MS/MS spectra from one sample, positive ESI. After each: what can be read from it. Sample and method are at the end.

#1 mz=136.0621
>20%:
136.062 [C5H6N5+ (precursor)]
5-20%:
119.036 [C5H3N4+]
<5%:
56.966 90.016 94.041 [C4H4N3+]
Annotation: Ion formula C5H6N5+; adduct and structure open. Energy setting: 27.5.

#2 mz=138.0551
>20%:
138.055 [C7H8NO2+ (precursor)]
5-20%:
92.050 [C6H6N+] 94.066 [C6H8N+] 110.061 [C6H8NO+]
<5%:
65.039 [C5H5+] 67.055 [C5H7+] 78.035 [C5H4N+] 93.058 96.045 [C5H6NO+] 121.065
Annotation: Ion formula C7H8NO2+; adduct and structure open. Class: Pyridines and derivatives. Energy setting: 27.5.

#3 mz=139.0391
>20%:
121.029 [C7H5O2+]
5-20%:
65.039 [C5H5+] 93.034 [C6H5O+] 111.045 [C6H7O2+] 139.039 [C7H7O3+ (precursor)]
<5%:
56.966 95.050 98.976 98.985
Annotation: Ion C7H7O3+, likely [M+H]+ of C7H6O3; structure open. Energy setting: 27.5.
Structure candidates for C7H6O3 [M+H]+, most likely first: 3-(furan-2-yl)prop-2-enoic acid, O=C(O)C=Cc1ccco1 (0.13); 5-(2-oxopropylidene)furan-2-one, CC(=O)C=C1C=CC(=O)O1 (0.05); not listed (0.82)

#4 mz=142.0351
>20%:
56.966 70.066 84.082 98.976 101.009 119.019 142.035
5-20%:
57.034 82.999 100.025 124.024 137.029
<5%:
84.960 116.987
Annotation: Unassigned. Energy setting: 27.5.

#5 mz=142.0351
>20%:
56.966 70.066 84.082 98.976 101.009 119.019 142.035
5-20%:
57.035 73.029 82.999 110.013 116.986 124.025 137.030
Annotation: Unknown. Energy setting: 27.5.

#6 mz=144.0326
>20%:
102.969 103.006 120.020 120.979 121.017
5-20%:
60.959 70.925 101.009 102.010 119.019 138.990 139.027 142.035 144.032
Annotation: Unknown. Energy setting: 27.5.

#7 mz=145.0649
>20%:
91.055 [C7H7+] 99.045 115.055 [C9H7+] 117.070 [C9H9+] 145.065 [C10H9O+ (precursor)]
5-20%:
62.930 71.050 81.034 [C5H5O+] 100.076 121.967 127.039
<5%:
53.039 [C4H5+] 55.019 [C3H3O+] 105.034 [C7H5O+]
Annotation: Ion formula C10H9O+; adduct and structure open. Energy setting: 27.5.

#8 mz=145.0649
>20%:
91.055 [C7H7+] 99.045 100.076 115.055 [C9H7+] 117.070 [C9H9+] 145.065 [C10H9O+ (precursor)]
5-20%:
71.050 82.066 121.967
<5%:
53.039 62.930 81.034 [C5H5O+] 105.034 [C7H5O+] 127.039
Annotation: Ion formula C10H9O+; adduct and structure open. Energy setting: 27.5.

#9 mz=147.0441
>20%:
91.055 [C7H7+] 119.050 [C8H7O+] 147.044 [C9H7O2+ (precursor)]
5-20%:
64.928 65.039 [C5H5+] 101.079 123.965
<5%:
83.069 119.086
Annotation: Ion formula C9H7O2+; adduct and structure open. Energy setting: 27.5.

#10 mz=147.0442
>20%:
91.055 [C7H7+] 119.050 [C8H7O+] 147.044 [C9H7O2+ (precursor)]
5-20%:
65.039 [C5H5+]
Annotation: Ion formula C9H7O2+; adduct and structure open. Energy setting: 27.5.

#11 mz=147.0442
>20%:
91.055 [C7H7+] 119.050 [C8H7O+] 147.044 [C9H7O2+ (precursor)]
5-20%:
65.039 [C5H5+] 84.045 101.080
Annotation: Ion formula C9H7O2+; adduct and structure open. Energy setting: 27.5.

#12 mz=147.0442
>20%:
91.055 [C7H7+] 119.050 [C8H7O+] 147.044 [C9H7O2+ (precursor)]
5-20%:
65.039 [C5H5+]
<5%:
119.086
Annotation: Ion formula C9H7O2+; adduct and structure open. Energy setting: 27.5.

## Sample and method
Study organism: Zanthoxylum armatum
Instrument: Q Exactive
Project: Reference metabolome of Zanthoxylum armatum, several tissues, redundant spectra removed
